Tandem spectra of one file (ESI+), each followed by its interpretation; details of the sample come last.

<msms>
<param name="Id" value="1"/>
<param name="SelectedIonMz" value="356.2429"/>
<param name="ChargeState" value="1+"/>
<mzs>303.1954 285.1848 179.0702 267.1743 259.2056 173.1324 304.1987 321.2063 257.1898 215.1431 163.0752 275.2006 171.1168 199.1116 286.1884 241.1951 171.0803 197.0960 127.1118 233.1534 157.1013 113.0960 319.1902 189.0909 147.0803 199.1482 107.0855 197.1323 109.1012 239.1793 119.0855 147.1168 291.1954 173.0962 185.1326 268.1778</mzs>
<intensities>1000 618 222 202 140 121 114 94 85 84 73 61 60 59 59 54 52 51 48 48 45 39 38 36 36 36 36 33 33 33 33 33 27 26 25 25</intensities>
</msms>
Likely formula C19H30O5 ([M+NH4]+, ion C19H34NO5+). Observed at 302 s.
Assigned peaks: 127.1118 C8H15O+; 157.1013 C12H13+; 163.0752 C10H11O2+; 171.0803 C12H11O+; 171.1168 C13H15+; 173.1324 C13H17+; 179.0702 C10H11O3+; 241.1951 C18H25+; 257.1898 C18H25O+ (CH9NO4 lost); 259.2056 C18H27O+ (CH7NO4 lost); 267.1743 C19H23O+ (H11NO4 lost); 275.2006 C18H27O2+ (CH7NO3 lost); 285.1848 C19H25O2+ (H9NO3 lost); 303.1954 C19H27O3+ (2 H2O + NH3 lost); 321.2063 C19H29O4+ (H2O + NH3 lost)

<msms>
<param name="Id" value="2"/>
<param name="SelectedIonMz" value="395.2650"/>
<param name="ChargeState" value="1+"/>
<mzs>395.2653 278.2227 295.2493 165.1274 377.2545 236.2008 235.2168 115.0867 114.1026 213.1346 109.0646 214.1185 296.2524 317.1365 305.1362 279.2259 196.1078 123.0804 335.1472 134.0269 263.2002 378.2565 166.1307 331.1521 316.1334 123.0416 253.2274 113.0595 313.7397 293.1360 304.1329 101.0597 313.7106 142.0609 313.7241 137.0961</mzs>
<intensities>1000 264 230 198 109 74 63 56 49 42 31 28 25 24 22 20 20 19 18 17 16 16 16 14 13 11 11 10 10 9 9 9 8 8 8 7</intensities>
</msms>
Likely formula C20H34N4O4 ([M+H]+, ion C20H35N4O4+). Observed at 308 s.
Assigned peaks: 109.0646 C7H9O+; 114.1026 C5H12N3+; 115.0867 C5H11N2O+; 123.0804 C8H11O+; 165.1274 C11H17O+; 196.1078 C9H14N3O2+; 213.1346 C9H17N4O2+; 214.1185 C9H16N3O3+; 235.2168 C15H27N2+; 236.2008 C15H26NO+; 263.2002 C17H27O2+; 278.2227 C16H28N3O+; 295.2493 C16H31N4O+; 377.2545 C20H33N4O3+ (H2O lost); 395.2653 precursor

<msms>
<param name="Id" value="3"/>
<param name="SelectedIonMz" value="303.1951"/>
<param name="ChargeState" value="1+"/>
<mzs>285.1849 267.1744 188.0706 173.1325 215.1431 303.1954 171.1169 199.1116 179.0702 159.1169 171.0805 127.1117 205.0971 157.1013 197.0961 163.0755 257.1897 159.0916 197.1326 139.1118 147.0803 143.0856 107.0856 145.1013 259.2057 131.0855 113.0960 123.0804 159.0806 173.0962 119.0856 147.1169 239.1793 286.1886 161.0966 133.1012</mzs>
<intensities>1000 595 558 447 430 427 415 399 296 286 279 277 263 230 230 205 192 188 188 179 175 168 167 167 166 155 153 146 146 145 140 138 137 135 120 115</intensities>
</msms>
Ion formula C19H27O3+; adduct and structure open. Observed at 309 s.
Assigned peaks: 107.0856 C8H11+; 113.0960 C7H13O+; 119.0856 C9H11+; 123.0804 C8H11O+; 127.1117 C8H15O+; 131.0855 C10H11+; 133.1012 C10H13+; 139.1118 C9H15O+; 143.0856 C11H11+; 145.1013 C11H13+; 147.0803 C10H11O+; 147.1169 C11H15+; 157.1013 C12H13+; 159.0806 C11H11O+; 159.1169 C12H15+; 161.0966 C11H13O+; 163.0755 C10H11O2+; 171.0805 C12H11O+; 171.1169 C13H15+; 173.0962 C12H13O+; 173.1325 C13H17+; 179.0702 C10H11O3+; 197.1326 C15H17+; 199.1116 C14H15O+; 215.1431 C15H19O+ (C4H8O2 lost); 239.1793 C18H23+ (CH2O2 + H2O lost); 257.1897 C18H25O+ (CH2O2 lost); 259.2057 C18H27O+ (CO2 lost); 267.1744 C19H23O+ (2 H2O lost); 285.1849 C19H25O2+ (H2O lost); 303.1954 precursor

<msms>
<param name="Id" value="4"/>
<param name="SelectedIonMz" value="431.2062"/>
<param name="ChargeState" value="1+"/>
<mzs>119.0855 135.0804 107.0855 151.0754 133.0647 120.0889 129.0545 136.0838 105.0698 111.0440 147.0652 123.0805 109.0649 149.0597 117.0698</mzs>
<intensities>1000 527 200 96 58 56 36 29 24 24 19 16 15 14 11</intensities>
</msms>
Ion formula probably C24H31O7+. Observed at 311 s.
Assigned peaks: 107.0855 C8H11+; 119.0855 C9H11+; 133.0647 C9H9O+; 135.0804 C9H11O+; 151.0754 C9H11O2+

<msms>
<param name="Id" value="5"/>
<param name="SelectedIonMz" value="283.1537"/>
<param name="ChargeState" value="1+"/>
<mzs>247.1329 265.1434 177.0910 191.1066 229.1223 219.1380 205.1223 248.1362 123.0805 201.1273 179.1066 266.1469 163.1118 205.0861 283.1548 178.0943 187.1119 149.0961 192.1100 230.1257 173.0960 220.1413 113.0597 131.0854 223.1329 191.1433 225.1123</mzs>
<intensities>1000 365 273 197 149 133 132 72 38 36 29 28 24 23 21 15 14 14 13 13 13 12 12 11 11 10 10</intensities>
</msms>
Likely formula C15H22O5 ([M+H]+, ion C15H23O5+). Observed at 320 s.
Assigned peaks: 177.0910 C11H13O2+; 191.1066 C12H15O2+ (C3H8O3 lost); 205.1223 C13H17O2+ (C2H6O3 lost); 219.1380 C14H19O2+ (CH2O2 + H2O lost); 229.1223 C15H17O2+ (3 H2O lost); 247.1329 C15H19O3+ (2 H2O lost); 265.1434 C15H21O4+ (H2O lost); 283.1548 precursor
Candidates for C15H22O5 [M+H]+, with the chance of each: 0.30 artemisinin, CC1CCC2C(C)C(=O)OC3OC4(C)CCC1C32OO4; 0.04 CC1C(=O)OC2OC3(C)CCC4(C)CCCC1C24OO3; 0.66 other

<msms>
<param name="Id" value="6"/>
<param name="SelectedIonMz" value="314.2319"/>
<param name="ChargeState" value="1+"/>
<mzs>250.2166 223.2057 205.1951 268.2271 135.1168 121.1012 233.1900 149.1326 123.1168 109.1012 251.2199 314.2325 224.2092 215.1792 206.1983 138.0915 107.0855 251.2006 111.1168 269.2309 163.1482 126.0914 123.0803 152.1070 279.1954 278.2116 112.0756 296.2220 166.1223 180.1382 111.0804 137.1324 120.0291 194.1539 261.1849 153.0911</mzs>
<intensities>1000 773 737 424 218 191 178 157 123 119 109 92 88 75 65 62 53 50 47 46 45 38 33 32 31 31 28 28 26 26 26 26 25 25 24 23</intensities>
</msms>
Ion formula C17H32NO4+; adduct and structure open. Observed at 336 s.
Assigned peaks: 107.0855 C8H11+; 109.1012 C8H13+; 111.1168 C8H15+; 121.1012 C9H13+; 123.1168 C9H15+; 135.1168 C10H15+; 138.0915 C8H12NO+; 149.1326 C11H17+; 163.1482 C12H19+; 205.1951 C15H25+; 215.1792 C16H23+ (CH9NO4 lost); 223.2057 C15H27O+ (C2H5NO3 lost); 233.1900 C16H25O+ (CH7NO3 lost); 250.2166 C16H28NO+ (CH2O2 + H2O lost); 251.2006 C16H27O2+ (CH5NO2 lost); 268.2271 C16H30NO2+ (CH2O2 lost); 314.2325 precursor

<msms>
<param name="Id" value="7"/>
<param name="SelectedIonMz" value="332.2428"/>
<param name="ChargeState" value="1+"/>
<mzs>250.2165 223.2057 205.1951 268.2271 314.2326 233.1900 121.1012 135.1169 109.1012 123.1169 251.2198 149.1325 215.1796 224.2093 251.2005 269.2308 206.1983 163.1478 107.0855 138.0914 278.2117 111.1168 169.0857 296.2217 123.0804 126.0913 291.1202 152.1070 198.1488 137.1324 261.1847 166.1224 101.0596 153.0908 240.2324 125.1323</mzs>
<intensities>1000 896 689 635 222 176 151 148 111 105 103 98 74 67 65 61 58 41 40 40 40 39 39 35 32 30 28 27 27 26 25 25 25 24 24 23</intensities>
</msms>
Likely formula C17H33NO5 ([M+H]+, ion C17H34NO5+). Observed at 337 s.
Assigned peaks: 107.0855 C8H11+; 109.1012 C8H13+; 121.1012 C9H13+; 123.1169 C9H15+; 135.1169 C10H15+; 138.0914 C8H12NO+; 149.1325 C11H17+; 163.1478 C12H19+; 205.1951 C15H25+; 215.1796 C16H23+; 223.2057 C15H27O+; 233.1900 C16H25O+ (CH9NO4 lost); 250.2165 C16H28NO+ (CH6O4 lost); 251.2005 C16H27O2+ (CH7NO3 lost); 268.2271 C16H30NO2+ (CH2O2 + H2O lost); 314.2326 C17H32NO4+ (H2O lost)

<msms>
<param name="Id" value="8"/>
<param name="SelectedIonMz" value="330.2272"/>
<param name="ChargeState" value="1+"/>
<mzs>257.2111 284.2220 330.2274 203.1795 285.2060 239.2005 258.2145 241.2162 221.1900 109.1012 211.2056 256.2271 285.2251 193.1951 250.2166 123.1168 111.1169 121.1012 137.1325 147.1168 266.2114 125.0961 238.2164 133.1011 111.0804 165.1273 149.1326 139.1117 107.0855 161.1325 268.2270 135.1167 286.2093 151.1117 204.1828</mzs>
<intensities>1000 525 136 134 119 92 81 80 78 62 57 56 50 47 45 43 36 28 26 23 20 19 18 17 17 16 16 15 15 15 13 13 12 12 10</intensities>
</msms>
Ion formula C17H32NO5+; adduct and structure open. Observed at 351 s.
Assigned peaks: 109.1012 C8H13+; 123.1168 C9H15+; 193.1951 C14H25+; 203.1795 C15H23+; 211.2056 C14H27O+; 221.1900 C15H25O+; 239.2005 C15H27O2+ (C2H5NO3 lost); 241.2162 C15H29O2+ (C2H3NO3 lost); 250.2166 C16H28NO+ (CH4O4 lost); 256.2271 C15H30NO2+ (C2H2O3 lost); 257.2111 C15H29O3+ (C2H3NO2 lost); 284.2220 C16H30NO3+ (CH2O2 lost); 285.2060 C16H29O4+ (CH3NO lost); 330.2274 precursor

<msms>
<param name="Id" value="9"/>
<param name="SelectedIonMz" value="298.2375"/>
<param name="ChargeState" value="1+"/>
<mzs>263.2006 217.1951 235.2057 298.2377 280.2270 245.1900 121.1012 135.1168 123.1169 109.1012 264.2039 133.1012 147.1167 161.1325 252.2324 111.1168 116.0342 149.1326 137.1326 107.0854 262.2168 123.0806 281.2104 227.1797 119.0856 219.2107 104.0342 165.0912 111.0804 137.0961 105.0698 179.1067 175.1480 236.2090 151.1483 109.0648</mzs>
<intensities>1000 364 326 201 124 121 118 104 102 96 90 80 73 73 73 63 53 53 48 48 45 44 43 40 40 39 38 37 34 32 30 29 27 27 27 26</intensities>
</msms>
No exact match. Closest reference: ilicic acid, C=C(C(=O)O)C1CCC2(C)CCCC(C)(O)C2C1 ([M+NH4]+ 270.2064), shifted by +28.0313 (+C2H4). 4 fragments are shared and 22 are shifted. That gives C17H28O3 ([M+NH4]+). The scaffold is a hypothesis. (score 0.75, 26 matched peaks). Observed at 353 s.
Assigned peaks: 105.0698 C8H9+; 107.0854 C8H11+; 109.1012 C8H13+; 119.0856 C9H11+; 121.1012 C9H13+; 123.0806 C8H11O+; 123.1169 C9H15+; 133.1012 C10H13+; 135.1168 C10H15+; 137.1326 C10H17+; 147.1167 C11H15+; 149.1326 C11H17+; 161.1325 C12H17+; 217.1951 C16H25+ (CH7NO3 lost); 227.1797 C17H23+ (H9NO3 lost); 245.1900 C17H25O+ (2 H2O + NH3 lost); 263.2006 C17H27O2+ (H2O + NH3 lost); 280.2270 C17H30NO2+ (H2O lost); 298.2377 precursor

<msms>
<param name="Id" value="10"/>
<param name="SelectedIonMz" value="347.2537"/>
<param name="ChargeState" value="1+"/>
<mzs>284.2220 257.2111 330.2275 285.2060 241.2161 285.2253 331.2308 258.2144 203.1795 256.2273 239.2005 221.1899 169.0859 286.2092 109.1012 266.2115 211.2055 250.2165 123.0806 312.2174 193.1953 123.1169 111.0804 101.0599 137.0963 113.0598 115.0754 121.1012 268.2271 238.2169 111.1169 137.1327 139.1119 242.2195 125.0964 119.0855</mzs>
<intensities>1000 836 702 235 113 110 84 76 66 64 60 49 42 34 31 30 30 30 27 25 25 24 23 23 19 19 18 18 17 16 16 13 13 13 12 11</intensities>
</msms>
Ion formula probably C17H35N2O5+. Observed at 353 s.
Assigned peaks: 169.0859 C9H13O3+; 203.1795 C15H23+; 221.1899 C15H25O+; 239.2005 C15H27O2+; 241.2161 C15H29O2+; 256.2273 C15H30NO2+ (C2H5NO3 lost); 257.2111 C15H29O3+ (C2H6N2O2 lost); 284.2220 C16H30NO3+ (CH5NO2 lost); 285.2060 C16H29O4+ (CH6N2O lost); 330.2275 C17H32NO5+ (NH3 lost)

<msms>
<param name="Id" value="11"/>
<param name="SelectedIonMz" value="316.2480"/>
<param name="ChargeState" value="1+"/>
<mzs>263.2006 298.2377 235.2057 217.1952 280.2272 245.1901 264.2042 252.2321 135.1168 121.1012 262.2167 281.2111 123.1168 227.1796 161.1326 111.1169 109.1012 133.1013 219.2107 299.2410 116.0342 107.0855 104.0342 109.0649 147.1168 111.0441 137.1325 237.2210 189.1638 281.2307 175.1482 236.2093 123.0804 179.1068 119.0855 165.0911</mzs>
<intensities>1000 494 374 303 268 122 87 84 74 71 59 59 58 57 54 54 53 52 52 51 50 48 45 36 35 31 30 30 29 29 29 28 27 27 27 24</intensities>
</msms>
Ion formula C17H34NO4+; adduct and structure open. Observed at 353 s.
Assigned peaks: 104.0342 C3H6NO3+; 107.0855 C8H11+; 109.1012 C8H13+; 111.1169 C8H15+; 116.0342 C4H6NO3+; 121.1012 C9H13+; 123.1168 C9H15+; 133.1013 C10H13+; 135.1168 C10H15+; 161.1326 C12H17+; 217.1952 C16H25+ (CH9NO4 lost); 219.2107 C16H27+ (CH7NO4 lost); 227.1796 C17H23+ (H11NO4 lost); 235.2057 C16H27O+ (CH7NO3 lost); 245.1901 C17H25O+ (H9NO3 lost); 252.2321 C16H30NO+ (CH2O2 + H2O lost); 262.2167 C17H28NO+ (3 H2O lost); 263.2006 C17H27O2+ (2 H2O + NH3 lost); 280.2272 C17H30NO2+ (2 H2O lost); 281.2111 C17H29O3+ (H2O + NH3 lost); 298.2377 C17H32NO3+ (H2O lost)

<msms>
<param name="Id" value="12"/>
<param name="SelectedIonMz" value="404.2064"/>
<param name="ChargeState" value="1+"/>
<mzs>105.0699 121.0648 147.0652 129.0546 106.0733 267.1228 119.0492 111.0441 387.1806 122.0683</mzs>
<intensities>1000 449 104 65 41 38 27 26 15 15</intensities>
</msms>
Likely formula C22H26O6 ([M+NH4]+, ion C22H30NO6+). Observed at 357 s.
Assigned peaks: 105.0699 C8H9+; 121.0648 C8H9O+; 129.0546 C6H9O3+; 147.0652 C6H11O4+
Candidates for C22H26O6 [M+NH4]+, with the chance of each: 0.47 Cc1ccc(C2OC3COC(c4ccc(C)cc4)OC3C(C(O)CO)O2)cc1; 0.09 Cc1ccc(C2OCC(C(O)C(O)C3COC(c4ccc(C)cc4)O3)O2)cc1; 0.04 Cc1ccccc1C1OC2COC(c3ccccc3C)OC2C(C(O)CO)O1; 0.03 Cc1ccc(C2OCC(C3OC(c4ccc(C)cc4)OC3C(O)CO)O2)cc1; 0.37 other

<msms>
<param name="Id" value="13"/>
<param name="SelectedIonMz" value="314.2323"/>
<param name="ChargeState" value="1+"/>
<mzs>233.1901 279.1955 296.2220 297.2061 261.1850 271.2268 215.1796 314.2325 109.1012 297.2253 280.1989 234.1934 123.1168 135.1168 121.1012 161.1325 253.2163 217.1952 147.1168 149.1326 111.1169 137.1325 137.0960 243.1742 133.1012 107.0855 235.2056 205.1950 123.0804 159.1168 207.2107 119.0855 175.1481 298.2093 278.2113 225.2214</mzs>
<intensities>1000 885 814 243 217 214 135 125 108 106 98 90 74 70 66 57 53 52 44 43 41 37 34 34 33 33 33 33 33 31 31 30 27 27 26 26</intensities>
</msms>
Ion formula C17H32NO4+; adduct and structure open. Observed at 364 s.
Assigned peaks: 109.1012 C8H13+; 111.1169 C8H15+; 121.1012 C9H13+; 123.1168 C9H15+; 135.1168 C10H15+; 147.1168 C11H15+; 149.1326 C11H17+; 161.1325 C12H17+; 215.1796 C16H23+ (CH9NO4 lost); 217.1952 C16H25+ (CH7NO4 lost); 233.1901 C16H25O+ (CH7NO3 lost); 253.2163 C16H29O2+ (CH3NO2 lost); 261.1850 C17H25O2+ (2 H2O + NH3 lost); 271.2268 C16H31O3+ (HNCO lost); 279.1955 C17H27O3+ (H2O + NH3 lost); 296.2220 C17H30NO3+ (H2O lost); 297.2061 C17H29O4+ (NH3 lost); 314.2325 precursor

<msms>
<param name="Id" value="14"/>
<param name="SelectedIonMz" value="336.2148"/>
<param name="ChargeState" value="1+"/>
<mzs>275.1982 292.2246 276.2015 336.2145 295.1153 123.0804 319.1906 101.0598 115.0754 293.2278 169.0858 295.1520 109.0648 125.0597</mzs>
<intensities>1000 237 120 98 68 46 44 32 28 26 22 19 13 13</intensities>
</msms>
Ion formula C17H31NNaO4+; adduct and structure open. Another ion of the same compound would help confirm this. Observed at 365 s.
Assigned peaks: 123.0804 C8H11O+; 275.1982 C16H28NaO2+ (CH3NO2 lost); 292.2246 C16H31NNaO2+ (CO2 lost); 336.2145 precursor

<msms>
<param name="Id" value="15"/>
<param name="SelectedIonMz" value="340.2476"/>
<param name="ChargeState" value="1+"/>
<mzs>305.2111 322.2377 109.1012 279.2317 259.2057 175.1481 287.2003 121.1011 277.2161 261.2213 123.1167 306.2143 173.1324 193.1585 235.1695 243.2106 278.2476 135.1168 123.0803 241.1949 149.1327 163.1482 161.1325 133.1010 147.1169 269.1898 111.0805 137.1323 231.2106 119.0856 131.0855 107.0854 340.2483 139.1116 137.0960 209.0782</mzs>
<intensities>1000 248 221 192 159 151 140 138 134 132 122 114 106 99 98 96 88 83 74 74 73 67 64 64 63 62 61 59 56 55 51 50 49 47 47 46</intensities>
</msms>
Ion formula C19H34NO4+; adduct and structure open. Observed at 395 s.
Assigned peaks: 107.0854 C8H11+; 109.1012 C8H13+; 111.0805 C7H11O+; 119.0856 C9H11+; 121.1011 C9H13+; 123.0803 C8H11O+; 123.1167 C9H15+; 131.0855 C10H11+; 133.1010 C10H13+; 135.1168 C10H15+; 137.0960 C9H13O+; 137.1323 C10H17+; 139.1116 C9H15O+; 147.1169 C11H15+; 149.1327 C11H17+; 161.1325 C12H17+; 163.1482 C12H19+; 173.1324 C13H17+; 175.1481 C13H19+; 193.1585 C13H21O+; 231.2106 C17H27+; 235.1695 C15H23O2+; 241.1949 C18H25+ (CH9NO4 lost); 243.2106 C18H27+ (CH7NO4 lost); 259.2057 C18H27O+ (CH7NO3 lost); 261.2213 C18H29O+ (CH5NO3 lost); 269.1898 C19H25O+ (H9NO3 lost); 277.2161 C18H29O2+ (CH5NO2 lost); 278.2476 C18H32NO+ (CH2O3 lost); 279.2317 C18H31O2+ (CH3NO2 lost); 287.2003 C19H27O2+ (2 H2O + NH3 lost); 305.2111 C19H29O3+ (H2O + NH3 lost); 322.2377 C19H32NO3+ (H2O lost); 340.2483 precursor

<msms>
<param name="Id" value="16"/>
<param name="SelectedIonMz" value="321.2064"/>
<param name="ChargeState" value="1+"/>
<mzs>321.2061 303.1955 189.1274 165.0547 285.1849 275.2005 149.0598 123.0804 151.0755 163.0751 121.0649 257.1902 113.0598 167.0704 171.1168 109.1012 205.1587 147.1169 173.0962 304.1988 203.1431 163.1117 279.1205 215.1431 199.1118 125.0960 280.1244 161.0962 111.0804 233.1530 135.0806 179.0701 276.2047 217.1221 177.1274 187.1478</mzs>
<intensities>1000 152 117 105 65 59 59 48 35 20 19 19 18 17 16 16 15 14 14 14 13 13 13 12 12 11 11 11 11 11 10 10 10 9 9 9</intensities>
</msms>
Likely formula C19H28O4 ([M+H]+, ion C19H29O4+). Observed at 417 s.
Assigned peaks: 109.1012 C8H13+; 111.0804 C7H11O+; 113.0598 C6H9O2+; 121.0649 C8H9O+; 123.0804 C8H11O+; 125.0960 C8H13O+; 135.0806 C9H11O+; 147.1169 C11H15+; 149.0598 C9H9O2+; 151.0755 C9H11O2+; 161.0962 C11H13O+; 163.0751 C10H11O2+; 163.1117 C11H15O+; 165.0547 C9H9O3+; 167.0704 C9H11O3+; 171.1168 C13H15+; 173.0962 C12H13O+; 177.1274 C12H17O+; 179.0701 C10H11O3+; 187.1478 C14H19+; 189.1274 C13H17O+; 203.1431 C14H19O+; 205.1587 C14H21O+; 215.1431 C15H19O+; 217.1221 C14H17O2+; 233.1530 C15H21O2+ (C4H8O2 lost); 257.1902 C18H25O+ (CH2O2 + H2O lost); 275.2005 C18H27O2+ (CH2O2 lost); 285.1849 C19H25O2+ (2 H2O lost); 303.1955 C19H27O3+ (H2O lost); 321.2061 precursor

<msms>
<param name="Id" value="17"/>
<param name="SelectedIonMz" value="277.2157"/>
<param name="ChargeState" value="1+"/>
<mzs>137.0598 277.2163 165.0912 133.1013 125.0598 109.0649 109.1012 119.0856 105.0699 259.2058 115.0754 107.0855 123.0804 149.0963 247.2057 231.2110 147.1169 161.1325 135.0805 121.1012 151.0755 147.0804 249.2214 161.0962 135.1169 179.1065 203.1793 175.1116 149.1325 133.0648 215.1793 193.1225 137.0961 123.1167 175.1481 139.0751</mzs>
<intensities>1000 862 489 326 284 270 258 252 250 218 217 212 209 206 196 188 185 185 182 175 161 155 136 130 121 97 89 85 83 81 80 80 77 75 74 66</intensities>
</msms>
Ion formula C18H29O2+; adduct and structure open. Observed at 426 s.
Assigned peaks: 105.0699 C8H9+; 107.0855 C8H11+; 109.0649 C7H9O+; 109.1012 C8H13+; 115.0754 C6H11O2+; 119.0856 C9H11+; 121.1012 C9H13+; 123.0804 C8H11O+; 123.1167 C9H15+; 125.0598 C7H9O2+; 133.0648 C9H9O+; 133.1013 C10H13+; 135.0805 C9H11O+; 135.1169 C10H15+; 137.0598 C8H9O2+; 137.0961 C9H13O+; 139.0751 C8H11O2+; 147.0804 C10H11O+; 147.1169 C11H15+; 149.0963 C10H13O+; 149.1325 C11H17+; 151.0755 C9H11O2+; 161.0962 C11H13O+; 161.1325 C12H17+; 165.0912 C10H13O2+; 175.1116 C12H15O+; 175.1481 C13H19+; 179.1065 C11H15O2+ (C7H14 lost); 193.1225 C12H17O2+ (C6H12 lost); 203.1793 C15H23+ (C3H6O2 lost); 215.1793 C16H23+ (C2H6O2 lost); 231.2110 C17H27+ (CH2O2 lost); 247.2057 C17H27O+ (CH2O lost); 249.2214 C17H29O+ (CO lost); 259.2058 C18H27O+ (H2O lost); 277.2163 precursor

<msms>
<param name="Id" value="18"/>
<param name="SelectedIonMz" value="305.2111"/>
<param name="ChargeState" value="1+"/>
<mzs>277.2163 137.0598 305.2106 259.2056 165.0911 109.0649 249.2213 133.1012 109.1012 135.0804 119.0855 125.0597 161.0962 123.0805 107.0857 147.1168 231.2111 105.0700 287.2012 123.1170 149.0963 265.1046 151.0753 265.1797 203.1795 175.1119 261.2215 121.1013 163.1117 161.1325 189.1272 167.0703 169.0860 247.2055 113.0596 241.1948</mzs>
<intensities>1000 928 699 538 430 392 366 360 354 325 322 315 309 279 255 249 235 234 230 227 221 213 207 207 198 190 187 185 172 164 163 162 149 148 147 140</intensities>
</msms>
Ion formula C19H29O3+; adduct and structure open. Observed at 426 s.
Assigned peaks: 105.0700 C8H9+; 107.0857 C8H11+; 109.0649 C7H9O+; 109.1012 C8H13+; 113.0596 C6H9O2+; 119.0855 C9H11+; 121.1013 C9H13+; 123.0805 C8H11O+; 123.1170 C9H15+; 125.0597 C7H9O2+; 133.1012 C10H13+; 135.0804 C9H11O+; 137.0598 C8H9O2+; 147.1168 C11H15+; 149.0963 C10H13O+; 151.0753 C9H11O2+; 161.0962 C11H13O+; 161.1325 C12H17+; 163.1117 C11H15O+; 165.0911 C10H13O2+; 167.0703 C9H11O3+; 169.0860 C9H13O3+; 175.1119 C12H15O+; 189.1272 C13H17O+; 203.1795 C15H23+; 231.2111 C17H27+ (C2H2O3 lost); 241.1948 C18H25+ (CH2O2 + H2O lost); 247.2055 C17H27O+ (C2H2O2 lost); 249.2213 C17H29O+ (C2O2 lost); 259.2056 C18H27O+ (CH2O2 lost); 261.2215 C18H29O+ (CO2 lost); 265.1797 C16H25O3+ (C3H4 lost); 277.2163 C18H29O2+ (CO lost); 287.2012 C19H27O2+ (H2O lost); 305.2106 precursor

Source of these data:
Species: Streptomyces sp.
Acquired on: Q Exactive
Preparation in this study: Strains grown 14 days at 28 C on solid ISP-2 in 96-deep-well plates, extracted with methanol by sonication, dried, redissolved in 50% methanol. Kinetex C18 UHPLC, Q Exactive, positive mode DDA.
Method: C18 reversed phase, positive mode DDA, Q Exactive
Time: 14 days
Medium: ISP-2 agar
Extract: methanol
Material: culture extract
Title: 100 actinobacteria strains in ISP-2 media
